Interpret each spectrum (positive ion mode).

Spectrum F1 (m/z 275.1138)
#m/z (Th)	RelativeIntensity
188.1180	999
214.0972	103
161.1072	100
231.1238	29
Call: Ion formula probably C13H15N4O3+. Observed at 3.1 min.
Peak formulas, by exact mass: 161.1072 = C10H13N2+ | 188.1180 = C11H14N3+ | 214.0972 = C12H12N3O+

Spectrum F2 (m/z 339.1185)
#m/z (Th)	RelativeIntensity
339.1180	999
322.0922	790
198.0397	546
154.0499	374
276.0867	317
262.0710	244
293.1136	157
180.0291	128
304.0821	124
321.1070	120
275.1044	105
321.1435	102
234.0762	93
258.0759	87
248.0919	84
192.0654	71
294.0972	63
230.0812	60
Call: Ion C15H19N2O7+, likely [M+H]+ of C15H18N2O7; structure open. Observed at 3.1 min.
Peak formulas, by exact mass: 154.0499 = C7H8NO3+ | 180.0291 = C8H6NO4+ | 192.0654 = C10H10NO3+ | 198.0397 = C8H8NO5+ | 230.0812 = C13H12NO3+ | 234.0762 = C12H12NO4+ | 248.0919 = C13H14NO4+ | 258.0759 = C14H12NO4+ | 262.0710 = C13H12NO5+ | 276.0867 = C14H14NO5+ | 293.1136 = C14H17N2O5+ | 294.0972 = C14H16NO6+ | 304.0821 = C15H14NO6+ | 322.0922 = C15H16NO7+ | 339.1180 = C15H19N2O7+ (precursor)

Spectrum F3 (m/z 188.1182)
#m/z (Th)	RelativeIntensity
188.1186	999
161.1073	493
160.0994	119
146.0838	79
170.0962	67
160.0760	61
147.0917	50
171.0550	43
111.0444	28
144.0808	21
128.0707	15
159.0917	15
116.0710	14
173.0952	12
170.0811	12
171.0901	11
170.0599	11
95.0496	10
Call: Composition C11H14N3+; not identified further. Observed at 3.1 min.
Peak formulas, by exact mass: 144.0808 = C10H10N+ | 146.0838 = C9H10N2+• | 147.0917 = C9H11N2+ | 160.0994 = C10H12N2+• | 161.1073 = C10H13N2+ | 188.1186 = C11H14N3+ (precursor)

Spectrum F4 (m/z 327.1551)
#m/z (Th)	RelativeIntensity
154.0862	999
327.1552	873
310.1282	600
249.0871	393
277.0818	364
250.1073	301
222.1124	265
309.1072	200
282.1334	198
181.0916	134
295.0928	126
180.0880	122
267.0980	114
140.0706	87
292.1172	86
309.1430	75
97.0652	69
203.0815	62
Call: Ion formula probably C15H23N2O6+. Observed at 3.1 min.
Peak formulas, by exact mass: 97.0652 = C6H9O+ | 140.0706 = C7H10NO2+ | 154.0862 = C8H12NO2+ | 222.1124 = C12H16NO3+ | 249.0871 = C12H13N2O4+ | 250.1073 = C13H16NO4+ | 267.0980 = C12H15N2O5+ | 282.1334 = C14H20NO5+ | 292.1172 = C15H18NO5+ | 310.1282 = C15H20NO6+ | 327.1552 = C15H23N2O6+ (precursor)

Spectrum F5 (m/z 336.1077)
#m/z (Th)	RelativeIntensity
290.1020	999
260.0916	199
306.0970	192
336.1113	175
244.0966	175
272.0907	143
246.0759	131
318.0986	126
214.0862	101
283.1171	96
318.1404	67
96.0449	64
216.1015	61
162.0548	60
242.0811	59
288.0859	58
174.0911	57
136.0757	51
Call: Ion formula probably C16H18NO7+. Observed at 3.1 min.
Peak formulas, by exact mass: 96.0449 = C5H6NO+ | 136.0757 = C8H10NO+ | 162.0548 = C9H8NO2+ | 174.0911 = C11H12NO+ | 214.0862 = C13H12NO2+ | 216.1015 = C13H14NO2+ | 242.0811 = C14H12NO3+ | 244.0966 = C14H14NO3+ | 246.0759 = C13H12NO4+ | 260.0916 = C14H14NO4+ | 288.0859 = C15H14NO5+ | 290.1020 = C15H16NO5+ | 306.0970 = C15H16NO6+ | 336.1113 = C16H18NO7+ (precursor)

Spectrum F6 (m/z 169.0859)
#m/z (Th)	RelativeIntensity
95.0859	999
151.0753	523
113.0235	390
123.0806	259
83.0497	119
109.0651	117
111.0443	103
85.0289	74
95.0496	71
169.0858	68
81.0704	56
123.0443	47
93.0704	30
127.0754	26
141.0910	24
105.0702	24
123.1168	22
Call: Ion C9H13O3+, likely [M+H]+ of C9H12O3; structure open. Observed at 3.1 min.
Peak formulas, by exact mass: 81.0704 = C6H9+ | 83.0497 = C5H7O+ | 85.0289 = C4H5O2+ | 95.0496 = C6H7O+ | 95.0859 = C7H11+ | 109.0651 = C7H9O+ | 111.0443 = C6H7O2+ | 113.0235 = C5H5O3+ | 123.0443 = C7H7O2+ | 151.0753 = C9H11O2+ | 169.0858 = C9H13O3+ (precursor)

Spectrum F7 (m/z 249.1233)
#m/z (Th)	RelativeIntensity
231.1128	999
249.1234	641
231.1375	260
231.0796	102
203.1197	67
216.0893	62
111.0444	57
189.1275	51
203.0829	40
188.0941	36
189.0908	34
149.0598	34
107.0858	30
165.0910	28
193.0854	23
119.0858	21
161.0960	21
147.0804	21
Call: Composition C13H17N2O3+; not identified further. Observed at 3.1 min.
Peak formulas, by exact mass: 111.0444 = C6H7O2+ | 231.1128 = C13H15N2O2+ | 249.1234 = C13H17N2O3+ (precursor)
Structure candidates for C13H16N2O3 [M+H]+, most likely first: CC1=C(N2CC2)C(=O)C(CCO)=C(N2CC2)C1=O: 5% | Cc1c(CO)c2c(n1C)C(=O)C=C(N(C)C)C2=O: 5% | other: 90%

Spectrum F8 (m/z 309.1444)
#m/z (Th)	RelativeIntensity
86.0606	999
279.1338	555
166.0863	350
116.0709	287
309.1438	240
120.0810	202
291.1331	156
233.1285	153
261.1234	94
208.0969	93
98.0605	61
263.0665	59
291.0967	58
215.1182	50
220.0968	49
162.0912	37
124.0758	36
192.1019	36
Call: Ion C15H21N2O5+, likely [M+H]+ of C15H20N2O5; structure open. Observed at 3.1 min.
Peak formulas, by exact mass: 86.0606 = C4H8NO+ | 98.0605 = C5H8NO+ | 116.0709 = C5H10NO2+ | 120.0810 = C8H10N+ | 166.0863 = C9H12NO2+ | 208.0969 = C11H14NO3+ | 215.1182 = C13H15N2O+ | 220.0968 = C12H14NO3+ | 233.1285 = C13H17N2O2+ | 261.1234 = C14H17N2O3+ | 279.1338 = C14H19N2O4+ | 309.1438 = C15H21N2O5+ (precursor)

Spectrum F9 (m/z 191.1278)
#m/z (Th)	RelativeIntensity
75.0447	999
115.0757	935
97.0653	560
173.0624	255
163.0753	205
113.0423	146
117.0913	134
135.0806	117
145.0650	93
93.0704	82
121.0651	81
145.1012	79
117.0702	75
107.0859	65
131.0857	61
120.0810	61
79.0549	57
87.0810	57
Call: Composition C9H19O4+; not identified further. Observed at 3.1 min.
Peak formulas, by exact mass: 75.0447 = C3H7O2+ | 79.0549 = C6H7+ | 87.0810 = C5H11O+ | 93.0704 = C7H9+ | 97.0653 = C6H9O+ | 107.0859 = C8H11+ | 115.0757 = C6H11O2+ | 117.0913 = C6H13O2+ | 121.0651 = C8H9O+

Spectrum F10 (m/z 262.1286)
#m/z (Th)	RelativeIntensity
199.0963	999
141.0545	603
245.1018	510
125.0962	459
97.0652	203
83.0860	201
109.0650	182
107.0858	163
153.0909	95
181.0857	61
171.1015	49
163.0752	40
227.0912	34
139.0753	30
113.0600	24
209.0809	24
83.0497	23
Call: Ion C11H20NO6+, likely [M+NH4]+ of C11H16O6; structure open. Observed at 3.2 min.
Peak formulas, by exact mass: 83.0860 = C6H11+ | 97.0652 = C6H9O+ | 107.0858 = C8H11+ | 109.0650 = C7H9O+ | 125.0962 = C8H13O+ | 141.0545 = C7H9O3+ | 153.0909 = C9H13O2+ | 163.0752 = C10H11O2+ | 171.1015 = C9H15O3+ | 181.0857 = C10H13O3+ | 199.0963 = C10H15O4+ | 245.1018 = C11H17O6+

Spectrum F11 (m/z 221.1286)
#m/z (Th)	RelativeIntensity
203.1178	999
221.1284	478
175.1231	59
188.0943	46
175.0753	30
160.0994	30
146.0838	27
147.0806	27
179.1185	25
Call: Ion C12H17N2O2+, likely [M+H]+ of C12H16N2O2; structure open. Observed at 3.2 min.
Peak formulas, by exact mass: 175.1231 = C11H15N2+ | 203.1178 = C12H15N2O+ | 221.1284 = C12H17N2O2+ (precursor)

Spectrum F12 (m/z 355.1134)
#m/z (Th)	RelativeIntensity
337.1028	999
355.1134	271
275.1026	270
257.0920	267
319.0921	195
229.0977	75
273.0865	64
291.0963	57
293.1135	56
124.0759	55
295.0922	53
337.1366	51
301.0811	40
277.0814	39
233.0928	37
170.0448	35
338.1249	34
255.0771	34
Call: Ion C15H19N2O8+, likely [M+H]+ of C15H18N2O8; structure open. Observed at 3.2 min.
Peak formulas, by exact mass: 124.0759 = C7H10NO+ | 229.0977 = C13H13N2O2+ | 257.0920 = C14H13N2O3+ | 273.0865 = C14H13N2O4+ | 275.1026 = C14H15N2O4+ | 293.1135 = C14H17N2O5+ | 295.0922 = C13H15N2O6+ | 319.0921 = C15H15N2O6+ | 337.1028 = C15H17N2O7+ | 355.1134 = C15H19N2O8+ (precursor)
Structure candidates for C15H18N2O8 [M+H]+, most likely first: O=C(O)CCCC(NC=CC1=CC(C(=O)O)=NC(C(=O)O)C1)C(=O)O (in silico): 8% | Nc1c(CC(=O)O)c(N)c(CC(=O)O)c(CC(=O)O)c1CCC(=O)O: 4% | Nc1c(CCC(=O)O)c(CC(=O)O)c(N)c(CC(=O)O)c1CC(=O)O: 3% | other: 85%

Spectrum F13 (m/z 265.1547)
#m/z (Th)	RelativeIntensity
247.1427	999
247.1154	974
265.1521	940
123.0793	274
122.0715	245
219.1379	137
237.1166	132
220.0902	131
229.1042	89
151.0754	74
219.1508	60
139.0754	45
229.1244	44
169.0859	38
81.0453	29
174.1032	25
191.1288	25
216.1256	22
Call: Unknown. Observed at 3.2 min.

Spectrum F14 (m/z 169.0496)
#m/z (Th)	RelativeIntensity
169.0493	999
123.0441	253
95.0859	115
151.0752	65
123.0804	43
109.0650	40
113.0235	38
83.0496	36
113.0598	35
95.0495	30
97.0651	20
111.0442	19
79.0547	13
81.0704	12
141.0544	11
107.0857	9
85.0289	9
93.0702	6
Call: Ion C8H9O4+, likely [M+H]+ of C8H8O4; structure open. Observed at 3.2 min.
Peak formulas, by exact mass: 79.0547 = C6H7+ | 81.0704 = C6H9+ | 83.0496 = C5H7O+ | 95.0495 = C6H7O+ | 97.0651 = C6H9O+ | 111.0442 = C6H7O2+ | 113.0235 = C5H5O3+ | 113.0598 = C6H9O2+ | 123.0441 = C7H7O2+ | 141.0544 = C7H9O3+ | 169.0493 = C8H9O4+ (precursor)

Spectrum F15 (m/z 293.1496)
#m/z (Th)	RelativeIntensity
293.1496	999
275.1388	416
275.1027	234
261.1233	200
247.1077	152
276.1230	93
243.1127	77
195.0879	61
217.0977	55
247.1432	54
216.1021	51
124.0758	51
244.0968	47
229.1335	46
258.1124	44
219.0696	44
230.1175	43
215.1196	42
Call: Composition C15H21N2O4+; not identified further. Observed at 3.2 min.
Peak formulas, by exact mass: 124.0758 = C7H10NO+ | 216.1021 = C13H14NO2+ | 217.0977 = C12H13N2O2+ | 229.1335 = C14H17N2O+ | 230.1175 = C14H16NO2+ | 243.1127 = C14H15N2O2+ | 244.0968 = C14H14NO3+ | 247.1077 = C13H15N2O3+ | 258.1124 = C15H16NO3+ | 261.1233 = C14H17N2O3+ | 275.1388 = C15H19N2O3+ | 276.1230 = C15H18NO4+ | 293.1496 = C15H21N2O4+ (precursor)

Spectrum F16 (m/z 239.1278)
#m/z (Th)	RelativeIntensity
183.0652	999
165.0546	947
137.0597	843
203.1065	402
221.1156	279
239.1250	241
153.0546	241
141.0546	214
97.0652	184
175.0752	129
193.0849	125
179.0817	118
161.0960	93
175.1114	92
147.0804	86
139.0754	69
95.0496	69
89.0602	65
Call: Ion C13H19O4+, likely [M+H]+ of C13H18O4; structure open. Observed at 3.2 min.
Peak formulas, by exact mass: 89.0602 = C4H9O2+ | 95.0496 = C6H7O+ | 97.0652 = C6H9O+ | 137.0597 = C8H9O2+ | 139.0754 = C8H11O2+ | 141.0546 = C7H9O3+ | 147.0804 = C10H11O+ | 153.0546 = C8H9O3+ | 161.0960 = C11H13O+ | 165.0546 = C9H9O3+ | 175.0752 = C11H11O2+ | 175.1114 = C12H15O+ | 183.0652 = C9H11O4+ | 203.1065 = C13H15O2+

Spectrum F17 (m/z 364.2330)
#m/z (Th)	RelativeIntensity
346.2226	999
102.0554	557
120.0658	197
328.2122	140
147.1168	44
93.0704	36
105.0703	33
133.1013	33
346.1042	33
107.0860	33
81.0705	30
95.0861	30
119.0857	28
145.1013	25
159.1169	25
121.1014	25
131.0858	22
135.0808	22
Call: Ion formula probably C17H34NO7+. Observed at 3.2 min.
Peak formulas, by exact mass: 102.0554 = C4H8NO2+ | 120.0658 = C4H10NO3+ | 147.1168 = C11H15+ | 328.2122 = C17H30NO5+ | 346.2226 = C17H32NO6+

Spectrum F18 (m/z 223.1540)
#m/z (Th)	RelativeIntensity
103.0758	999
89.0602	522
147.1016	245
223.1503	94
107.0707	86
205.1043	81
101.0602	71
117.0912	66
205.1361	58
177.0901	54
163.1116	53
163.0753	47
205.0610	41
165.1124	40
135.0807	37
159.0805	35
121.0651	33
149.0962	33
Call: Ion C10H23O5+, likely [M+H]+ of C10H22O5; structure open. Class: Organooxygen compounds. Observed at 3.3 min.
Peak formulas, by exact mass: 89.0602 = C4H9O2+ | 101.0602 = C5H9O2+ | 103.0758 = C5H11O2+ | 107.0707 = C4H11O3+ | 117.0912 = C6H13O2+ | 147.1016 = C7H15O3+
Structure candidates for C10H22O5 [M+H]+, most likely first: CC(O)COC(C)COCCOCCO (in silico): 16% | 2-[2-[2-(2-hydroxyethoxy)ethoxy]propoxy]propan-1-ol, CC(CO)OCC(C)OCCOCCO: 8% | CC(CO)OC(C)COCCOCCO (in silico): 3% | other: 73%

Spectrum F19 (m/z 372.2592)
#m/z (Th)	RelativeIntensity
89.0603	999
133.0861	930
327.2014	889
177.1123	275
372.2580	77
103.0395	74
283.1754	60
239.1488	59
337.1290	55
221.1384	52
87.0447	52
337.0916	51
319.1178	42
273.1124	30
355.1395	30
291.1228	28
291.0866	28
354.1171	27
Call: Ion C16H38NO8+, likely [M+NH4]+ of C16H34O8; structure open. Class: Organooxygen compounds. Observed at 3.3 min.
Peak formulas, by exact mass: 87.0447 = C4H7O2+ | 89.0603 = C4H9O2+ | 103.0395 = C4H7O3+ | 177.1123 = C8H17O4+ | 239.1488 = C10H23O6+ | 283.1754 = C12H27O7+ | 327.2014 = C14H31O8+ | 372.2580 = C16H38NO8+ (precursor)
Structure candidates for C16H34O8 [M+NH4]+, most likely first: CCOCCOCCOCCOCCOCCOCCOCCO: 20% | other: 80%

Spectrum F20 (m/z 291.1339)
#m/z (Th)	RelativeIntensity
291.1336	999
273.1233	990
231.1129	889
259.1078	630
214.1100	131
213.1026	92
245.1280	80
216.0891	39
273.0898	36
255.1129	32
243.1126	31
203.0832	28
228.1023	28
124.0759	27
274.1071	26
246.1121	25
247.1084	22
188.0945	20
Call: Composition C15H19N2O4+; not identified further. Observed at 3.3 min.
Peak formulas, by exact mass: 213.1026 = C13H13N2O+ | 214.1100 = C13H14N2O+• | 231.1129 = C13H15N2O2+ | 245.1280 = C14H17N2O2+ | 259.1078 = C14H15N2O3+ | 273.1233 = C15H17N2O3+ | 291.1336 = C15H19N2O4+ (precursor)

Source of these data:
Species named by the depositors: Bacillariophyta
Acquired on: Q Exactive
Preparation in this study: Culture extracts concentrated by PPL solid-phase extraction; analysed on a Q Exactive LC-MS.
This injection: extract: PPL solid-phase extraction
Dataset: Non-targeted metabolomics of diatom culture extracts
